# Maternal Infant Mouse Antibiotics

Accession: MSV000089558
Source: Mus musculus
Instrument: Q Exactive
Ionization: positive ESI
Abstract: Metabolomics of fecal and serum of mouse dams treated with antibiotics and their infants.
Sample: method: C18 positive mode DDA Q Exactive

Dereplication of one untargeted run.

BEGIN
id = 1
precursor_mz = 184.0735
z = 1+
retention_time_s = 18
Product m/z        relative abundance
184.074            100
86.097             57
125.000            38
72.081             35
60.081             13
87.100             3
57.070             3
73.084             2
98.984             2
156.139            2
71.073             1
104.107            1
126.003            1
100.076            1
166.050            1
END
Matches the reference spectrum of Phosphocholine. Formula C5H14NO4P, ion [M+H]+, structure C[N+](C)(C)CCOP(=O)([O-])O. (Organic nitrogen compounds > Organonitrogen compounds).
Annotated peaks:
  60.081 = C3H10N+ protonated trimethylamine
  72.081 = C4H10N+
  86.097 = C5H12N+ (H3PO4 lost)
  98.984 = H4O4P+ (C5H11N lost)
  104.107 = C5H14NO+ choline
  125.000 = C2H6O4P+ (C3H9N lost)
  184.074 = precursor

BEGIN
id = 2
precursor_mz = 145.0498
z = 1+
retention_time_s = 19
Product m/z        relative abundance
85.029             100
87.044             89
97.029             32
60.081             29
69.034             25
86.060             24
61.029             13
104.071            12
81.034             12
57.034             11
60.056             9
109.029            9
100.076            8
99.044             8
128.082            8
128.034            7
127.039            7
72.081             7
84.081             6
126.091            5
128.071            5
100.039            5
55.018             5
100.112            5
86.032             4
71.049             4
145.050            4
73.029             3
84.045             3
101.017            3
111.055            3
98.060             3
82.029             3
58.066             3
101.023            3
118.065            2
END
The ion is C6H9O4+. (p = 1.00).
Annotated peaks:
  55.018 = C3H3O+ (C3H6O3 lost)
  57.034 = C3H5O+ (C3H4O3 lost)
  61.029 = C2H5O2+ (C4H4O2 lost)
  69.034 = C4H5O+ (C2H4O3 lost)
  71.049 = C4H7O+ (C2H2O3 lost)
  81.034 = C5H5O+ (CH2O2 + H2O lost)
  85.029 = C4H5O2+ (C2H4O2 lost)
  87.044 = C4H7O2+ (C2H2O2 lost)
  97.029 = C5H5O2+ (CH4O2 lost)
  99.044 = C5H7O2+ (CH2O2 lost)
  109.029 = C6H5O2+ (2 H2O lost)
  127.039 = C6H7O3+ (H2O lost)
  145.050 = precursor

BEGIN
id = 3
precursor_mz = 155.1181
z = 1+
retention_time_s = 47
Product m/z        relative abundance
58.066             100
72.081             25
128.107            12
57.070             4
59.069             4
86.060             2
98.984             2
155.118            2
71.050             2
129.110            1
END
The ion is C8H15N2O+. (p = 1.00).
Annotated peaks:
  58.066 = C3H8N+ (C5H7NO lost)
  72.081 = C4H10N+ (C4H5NO lost)
  128.107 = C7H14NO+ (HCN lost)
  155.118 = precursor

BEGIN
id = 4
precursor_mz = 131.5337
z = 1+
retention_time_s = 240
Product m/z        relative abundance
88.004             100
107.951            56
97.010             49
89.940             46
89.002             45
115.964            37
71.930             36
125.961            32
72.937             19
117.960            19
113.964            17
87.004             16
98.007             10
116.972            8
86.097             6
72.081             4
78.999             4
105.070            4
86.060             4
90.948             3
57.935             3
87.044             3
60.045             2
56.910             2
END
Not annotated.

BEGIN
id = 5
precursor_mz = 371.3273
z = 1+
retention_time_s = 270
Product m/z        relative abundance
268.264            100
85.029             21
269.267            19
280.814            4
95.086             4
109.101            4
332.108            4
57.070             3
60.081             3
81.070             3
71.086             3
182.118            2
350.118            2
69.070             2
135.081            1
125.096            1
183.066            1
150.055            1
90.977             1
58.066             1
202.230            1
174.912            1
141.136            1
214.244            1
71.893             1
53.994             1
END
The ion is C21H43N2O3+. Likely class: Carboxylic acids and derivatives. (p = 1.00).
Annotated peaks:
  85.029 = C4H5O2+
  268.264 = C17H34NO+

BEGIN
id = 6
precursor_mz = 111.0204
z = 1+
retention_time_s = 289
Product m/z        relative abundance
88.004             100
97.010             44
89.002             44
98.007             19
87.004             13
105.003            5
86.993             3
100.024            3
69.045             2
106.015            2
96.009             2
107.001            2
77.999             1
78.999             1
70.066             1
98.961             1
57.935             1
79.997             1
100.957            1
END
Not annotated.

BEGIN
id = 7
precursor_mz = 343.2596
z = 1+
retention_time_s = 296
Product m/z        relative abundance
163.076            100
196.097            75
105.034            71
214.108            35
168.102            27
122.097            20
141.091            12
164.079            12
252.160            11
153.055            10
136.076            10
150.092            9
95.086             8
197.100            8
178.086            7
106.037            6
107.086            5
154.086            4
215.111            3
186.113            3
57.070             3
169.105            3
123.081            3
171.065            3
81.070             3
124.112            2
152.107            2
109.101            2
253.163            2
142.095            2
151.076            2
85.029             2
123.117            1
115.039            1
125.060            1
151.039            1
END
C18H35N2O4+; most likely C18H31NO4 as [M+NH4]+. No structure assigned. (p = 0.95).
Annotated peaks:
  95.086 = C7H11+
  105.034 = C7H5O+
  107.086 = C8H11+
  122.097 = C8H12N+
  136.076 = C8H10NO+
  141.091 = C8H13O2+
  150.092 = C9H12NO+
  153.055 = C8H9O3+
  154.086 = C8H12NO2+
  163.076 = C10H11O2+
  168.102 = C9H14NO2+
  178.086 = C10H12NO2+
  214.108 = C10H16NO4+

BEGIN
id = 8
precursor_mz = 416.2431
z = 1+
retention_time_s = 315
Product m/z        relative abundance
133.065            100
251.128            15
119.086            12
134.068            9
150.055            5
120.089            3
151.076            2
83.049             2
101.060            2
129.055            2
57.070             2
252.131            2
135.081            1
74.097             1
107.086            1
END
C24H34NO5+; most likely C24H30O5 as [M+NH4]+. No structure assigned. (p = 0.94).
Annotated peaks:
  119.086 = C9H11+
  133.065 = C9H9O+
  150.055 = C8H8NO2+
  251.128 = C14H19O4+

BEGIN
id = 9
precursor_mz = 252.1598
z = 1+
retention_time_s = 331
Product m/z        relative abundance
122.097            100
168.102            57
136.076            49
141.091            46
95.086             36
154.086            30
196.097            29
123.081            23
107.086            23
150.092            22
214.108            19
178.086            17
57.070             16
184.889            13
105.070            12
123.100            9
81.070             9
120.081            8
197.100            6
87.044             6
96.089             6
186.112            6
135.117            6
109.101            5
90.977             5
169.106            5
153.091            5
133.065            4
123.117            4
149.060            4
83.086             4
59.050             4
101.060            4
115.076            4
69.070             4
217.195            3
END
The ion is C14H22NO3+. (p = 0.99).
Annotated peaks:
  57.070 = C4H9+
  81.070 = C6H9+
  87.044 = C4H7O2+
  95.086 = C7H11+
  105.070 = C8H9+
  107.086 = C8H11+
  109.101 = C8H13+
  120.081 = C8H10N+
  122.097 = C8H12N+
  123.081 = C8H11O+
  123.117 = C9H15+
  133.065 = C9H9O+
  135.117 = C10H15+
  136.076 = C8H10NO+
  141.091 = C8H13O2+
  149.060 = C9H9O2+
  150.092 = C9H12NO+
  153.091 = C9H13O2+ (C5H9NO lost)
  154.086 = C8H12NO2+ (C6H10O lost)
  168.102 = C9H14NO2+ (C5H8O lost)
  178.086 = C10H12NO2+ (C4H10O lost)
  186.112 = C9H16NO3+ (C5H6 lost)
  196.097 = C10H14NO3+ (C4H8 lost)

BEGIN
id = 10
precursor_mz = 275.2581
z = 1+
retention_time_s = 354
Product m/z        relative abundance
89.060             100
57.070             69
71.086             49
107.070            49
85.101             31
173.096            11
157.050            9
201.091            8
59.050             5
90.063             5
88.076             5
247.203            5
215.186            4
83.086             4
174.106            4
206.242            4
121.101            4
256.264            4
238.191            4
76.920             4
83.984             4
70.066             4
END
The ion is C16H35O3+. Likely class: Organooxygen compounds. (p = 1.00).
Annotated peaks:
  57.070 = C4H9+
  59.050 = C3H7O+
  71.086 = C5H11+
  83.086 = C6H11+
  85.101 = C6H13+
  107.070 = C4H11O3+
  121.101 = C9H13+

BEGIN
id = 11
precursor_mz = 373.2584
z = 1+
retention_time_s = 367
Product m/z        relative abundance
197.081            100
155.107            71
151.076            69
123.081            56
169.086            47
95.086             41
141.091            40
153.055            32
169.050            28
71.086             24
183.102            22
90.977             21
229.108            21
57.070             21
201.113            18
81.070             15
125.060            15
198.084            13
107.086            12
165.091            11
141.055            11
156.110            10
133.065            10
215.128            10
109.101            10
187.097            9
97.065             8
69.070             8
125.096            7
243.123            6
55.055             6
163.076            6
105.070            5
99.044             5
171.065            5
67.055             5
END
C20H37O6+; most likely C20H36O6 as [M+H]+. No structure assigned. (p = 0.97).
Annotated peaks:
  55.055 = C4H7+
  57.070 = C4H9+
  67.055 = C5H7+
  69.070 = C5H9+
  71.086 = C5H11+
  81.070 = C6H9+
  95.086 = C7H11+
  97.065 = C6H9O+
  99.044 = C5H7O2+
  105.070 = C8H9+
  107.086 = C8H11+
  109.101 = C8H13+
  123.081 = C8H11O+
  125.060 = C7H9O2+
  125.096 = C8H13O+
  133.065 = C9H9O+
  141.055 = C7H9O3+
  141.091 = C8H13O2+
  151.076 = C9H11O2+
  153.055 = C8H9O3+
  155.107 = C9H15O2+
  163.076 = C10H11O2+
  165.091 = C10H13O2+
  169.050 = C8H9O4+
  169.086 = C9H13O3+
  171.065 = C8H11O4+
  183.102 = C10H15O3+
  187.097 = C9H15O4+
  197.081 = C10H13O4+
  201.113 = C10H17O4+
  215.128 = C11H19O4+
  229.108 = C11H17O5+
  243.123 = C12H19O5+

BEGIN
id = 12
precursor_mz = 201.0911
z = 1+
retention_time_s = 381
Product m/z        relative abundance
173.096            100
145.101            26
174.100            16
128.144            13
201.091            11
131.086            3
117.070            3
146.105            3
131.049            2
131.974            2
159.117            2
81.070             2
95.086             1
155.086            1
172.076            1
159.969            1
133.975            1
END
The ion is C13H13O2+. (p = 0.99).
Ranked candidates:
  2-(1-oxo-3,4-dihydro-2H-naphthalen-2-yl)propanoic acid, CC(C(=O)O)C1CCc2ccccc2C1=O as [M+H-H2O]+ 7%
  6,7,8,9-tetrahydrodibenzofuran-2-carbaldehyde, O=Cc1ccc2oc3c(c2c1)CCCC3 as [M+H]+ 5%
  not listed 88%
Annotated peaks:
  145.101 = C11H13+ (C2O2 lost)
  173.096 = C12H13O+ (CO lost)
  201.091 = precursor

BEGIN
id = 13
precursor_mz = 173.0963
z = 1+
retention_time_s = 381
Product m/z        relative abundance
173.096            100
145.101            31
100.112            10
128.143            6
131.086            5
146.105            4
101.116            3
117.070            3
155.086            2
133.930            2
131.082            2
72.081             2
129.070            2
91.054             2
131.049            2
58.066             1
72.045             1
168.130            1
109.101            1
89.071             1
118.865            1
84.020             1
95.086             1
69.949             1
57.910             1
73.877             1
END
The ion is C12H13O+. (p = 0.98).
Ranked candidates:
  Ligustilide, CCCC=C1OC(=O)C2=C1CCC=C2 as [M+H-H2O]+ 7%
  2-methyltricyclo[6.3.0.03,6]undeca-1,3(6),7-trien-4-one, Cc1c2c(cc3c1C(=O)C3)CCC2 as [M+H]+ 5%
  3,5,6,7-tetrahydro-s-indacen-1-ol, OC1=CCc2cc3c(cc21)CCC3 as [M+H]+ 4%
  not listed 84%
Annotated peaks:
  91.054 = C7H7+ (C5H6O lost)
  117.070 = C9H9+ (C3H4O lost)
  129.070 = C10H9+ (C2H4O lost)
  131.049 = C9H7O+ (C3H6 lost)
  131.086 = C10H11+ (C2H2O lost)
  145.101 = C11H13+ (CO lost)
  155.086 = C12H11+ (H2O lost)
  173.096 = precursor

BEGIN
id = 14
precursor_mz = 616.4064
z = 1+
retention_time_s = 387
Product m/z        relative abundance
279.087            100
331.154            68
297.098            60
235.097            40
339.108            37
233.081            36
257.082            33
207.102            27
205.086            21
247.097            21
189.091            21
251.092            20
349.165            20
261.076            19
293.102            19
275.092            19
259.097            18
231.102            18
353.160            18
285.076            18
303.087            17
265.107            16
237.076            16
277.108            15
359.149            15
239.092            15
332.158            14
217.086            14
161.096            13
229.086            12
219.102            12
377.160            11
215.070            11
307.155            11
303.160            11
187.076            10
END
Unassigned.

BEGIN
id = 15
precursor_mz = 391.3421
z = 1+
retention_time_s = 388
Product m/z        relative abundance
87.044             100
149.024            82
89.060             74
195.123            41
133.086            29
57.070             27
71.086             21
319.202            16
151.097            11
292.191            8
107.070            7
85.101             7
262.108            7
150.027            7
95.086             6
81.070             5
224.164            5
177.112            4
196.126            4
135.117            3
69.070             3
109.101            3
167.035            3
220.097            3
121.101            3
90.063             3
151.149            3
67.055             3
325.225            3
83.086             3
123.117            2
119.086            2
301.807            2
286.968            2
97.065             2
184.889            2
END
C22H47O5+; most likely C22H46O5 as [M+H]+. No structure assigned. Likely class: Organooxygen compounds. (p = 0.93).
Ranked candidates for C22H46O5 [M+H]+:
  2-[2-[2-(2-tetradecoxyethoxy)ethoxy]ethoxy]ethanol, CCCCCCCCCCCCCCOCCOCCOCCOCCO 46%
  not listed 54%
Annotated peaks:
  57.070 = C4H9+
  71.086 = C5H11+
  81.070 = C6H9+
  85.101 = C6H13+
  87.044 = C4H7O2+
  95.086 = C7H11+
  107.070 = C4H11O3+
  151.097 = C6H15O4+
  195.123 = C8H19O5+

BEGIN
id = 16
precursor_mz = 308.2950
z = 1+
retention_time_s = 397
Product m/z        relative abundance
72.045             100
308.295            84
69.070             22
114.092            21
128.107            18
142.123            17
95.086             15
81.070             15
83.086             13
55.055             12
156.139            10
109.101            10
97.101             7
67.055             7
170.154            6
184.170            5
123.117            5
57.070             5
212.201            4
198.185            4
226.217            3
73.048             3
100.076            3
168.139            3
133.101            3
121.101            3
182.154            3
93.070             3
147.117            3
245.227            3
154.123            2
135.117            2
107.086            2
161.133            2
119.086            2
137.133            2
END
The ion is C20H38NO+. Likely class: Fatty Acyls. (p = 1.00).
Annotated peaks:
  55.055 = C4H7+
  57.070 = C4H9+
  67.055 = C5H7+
  69.070 = C5H9+
  72.045 = C3H6NO+
  81.070 = C6H9+
  83.086 = C6H11+
  95.086 = C7H11+
  97.101 = C7H13+
  109.101 = C8H13+
  114.092 = C6H12NO+
  123.117 = C9H15+
  128.107 = C7H14NO+
  142.123 = C8H16NO+
  156.139 = C9H18NO+
  170.154 = C10H20NO+
  184.170 = C11H22NO+
  308.295 = precursor

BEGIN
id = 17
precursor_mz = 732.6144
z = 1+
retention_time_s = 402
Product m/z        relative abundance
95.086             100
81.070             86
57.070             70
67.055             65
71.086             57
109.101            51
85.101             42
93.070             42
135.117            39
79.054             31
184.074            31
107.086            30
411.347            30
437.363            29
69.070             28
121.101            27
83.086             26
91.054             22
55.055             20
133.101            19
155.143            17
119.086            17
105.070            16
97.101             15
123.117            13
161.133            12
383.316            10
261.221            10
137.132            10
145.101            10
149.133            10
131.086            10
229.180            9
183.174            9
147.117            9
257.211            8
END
Precursor ion composition C45H82NO6+; no structure assigned.
Annotated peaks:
  55.055 = C4H7+
  57.070 = C4H9+
  67.055 = C5H7+
  69.070 = C5H9+
  71.086 = C5H11+
  79.054 = C6H7+
  81.070 = C6H9+
  83.086 = C6H11+
  85.101 = C6H13+
  91.054 = C7H7+
  93.070 = C7H9+
  95.086 = C7H11+
  97.101 = C7H13+
  105.070 = C8H9+
  107.086 = C8H11+
  109.101 = C8H13+
  119.086 = C9H11+
  121.101 = C9H13+
  123.117 = C9H15+
  131.086 = C10H11+
  133.101 = C10H13+
  135.117 = C10H15+
  137.132 = C10H17+
  145.101 = C11H13+
  147.117 = C11H15+
  149.133 = C11H17+
  155.143 = C10H19O+
  161.133 = C12H17+
  183.174 = C12H23O+
  184.074 = C9H12O4+•
  229.180 = C13H25O3+
  257.211 = C15H29O3+
  261.221 = C18H29O+
  383.316 = C23H43O4+
  411.347 = C25H47O4+
  437.363 = C27H49O4+

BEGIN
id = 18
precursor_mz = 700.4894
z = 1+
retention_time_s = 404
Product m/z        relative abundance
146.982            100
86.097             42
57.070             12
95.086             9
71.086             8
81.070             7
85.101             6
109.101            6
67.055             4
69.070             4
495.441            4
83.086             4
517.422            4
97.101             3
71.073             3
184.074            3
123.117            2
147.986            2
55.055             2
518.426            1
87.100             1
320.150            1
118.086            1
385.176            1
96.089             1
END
[M+Na]+ of PC 28:0, C36H72NO8P. (p = 0.93).
Annotated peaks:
  57.070 = C4H9+
  67.055 = C5H7+
  71.086 = C5H11+
  81.070 = C6H9+
  85.101 = C6H13+
  86.097 = C5H12N+
  95.086 = C7H11+
  109.101 = C8H13+
  146.982 = C2H5NaO4P+
